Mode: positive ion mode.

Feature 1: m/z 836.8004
836.7910(100%); 819.7791(12%) = C53H103O5+ (loss of NH3); 591.5656(7%); 577.5182(16%); 565.5539(18%) = C37H73O3+; 563.5389(82%) = C37H71O3+; 551.5015(5%) = C35H67O4+; 549.4877(4%); 537.5245(47%) = C35H69O3+; 535.5027(3%).
Interpretation: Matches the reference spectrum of TG O-50:1: C53H102O5, ion [M+NH4]+. Only the total of carbons and double bonds is known. Compound class: ether triacylglycerol. Observed at 658 s.

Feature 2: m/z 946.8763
946.8738(100%) = C60H116NO6+ (precursor); 929.8451(1%); 701.6386(1%); 675.6259(3%) = C44H83O4+; 673.6106(16%) = C44H81O4+; 672.5965(1%); 661.6154(1%); 649.5991(13%); 647.5927(11%); 646.5916(1%); 645.5806(2%) = C42H77O4+; 605.5502(2%) = C39H73O4+; 603.5295(1%); 579.5252(1%); 578.5169(1%) = C36H68NO4+; 577.5186(8%) = C37H69O4+; 575.5006(5%) = C37H67O4+; 561.4902(1%); 549.4871(1%) = C35H65O4+; 547.4747(1%) = C35H63O4+; 369.3517(1%) = C27H45+; 88.1124(1%) = C5H14N+.
Interpretation: The ion is best explained as C60H116NO6+. Observed at 672 s.

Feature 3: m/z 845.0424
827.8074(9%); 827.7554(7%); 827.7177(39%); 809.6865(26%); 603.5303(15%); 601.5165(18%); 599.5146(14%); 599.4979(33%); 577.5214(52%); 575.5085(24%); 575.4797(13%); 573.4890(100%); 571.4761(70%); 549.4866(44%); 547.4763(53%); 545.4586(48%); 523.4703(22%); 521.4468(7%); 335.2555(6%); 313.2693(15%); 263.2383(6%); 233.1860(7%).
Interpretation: No confident match or formula. Observed at 609 s.

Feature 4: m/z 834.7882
834.7827(100%) = C53H104NO5+ (precursor); 817.7584(11%); 774.5722(4%); 589.5529(9%); 577.5203(4%) = C37H69O4+; 575.5039(21%); 563.5368(16%) = C37H71O3+; 561.5220(94%) = C37H69O3+; 549.4910(3%); 537.5220(69%) = C35H69O3+; 535.5048(9%).
Interpretation: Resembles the [M+NH4]+ spectrum of TG O-50:1 (m/z 836.8066); the precursor differs by -H2. That gives C53H100O5 ([M+NH4]+). Reads as two fewer hydrogens (one more ring or double bond). Treat the relationship as a lead only. Observed at 645 s.

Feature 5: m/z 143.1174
143.1177(100%) = C7H15N2O+ (precursor); 102.0918(18%) = C5H12NO+ (loss of C2H3N); 101.9499(1%); 101.1079(55%) = C5H13N2+ (loss of C2H2O); 101.0336(2%); 101.0077(1%); 84.0819(25%); 82.9991(4%); 60.0470(7%); 59.0629(35%).
Interpretation: Ion formula C7H15N2O+; adduct and structure open. Estimated probability 0.97. Observed at 1093 s.

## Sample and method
Species: Homo sapiens
Clinical group: scleroderma with PAH
Treatment: rest
Method: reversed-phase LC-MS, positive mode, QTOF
Material: plasma
Dataset: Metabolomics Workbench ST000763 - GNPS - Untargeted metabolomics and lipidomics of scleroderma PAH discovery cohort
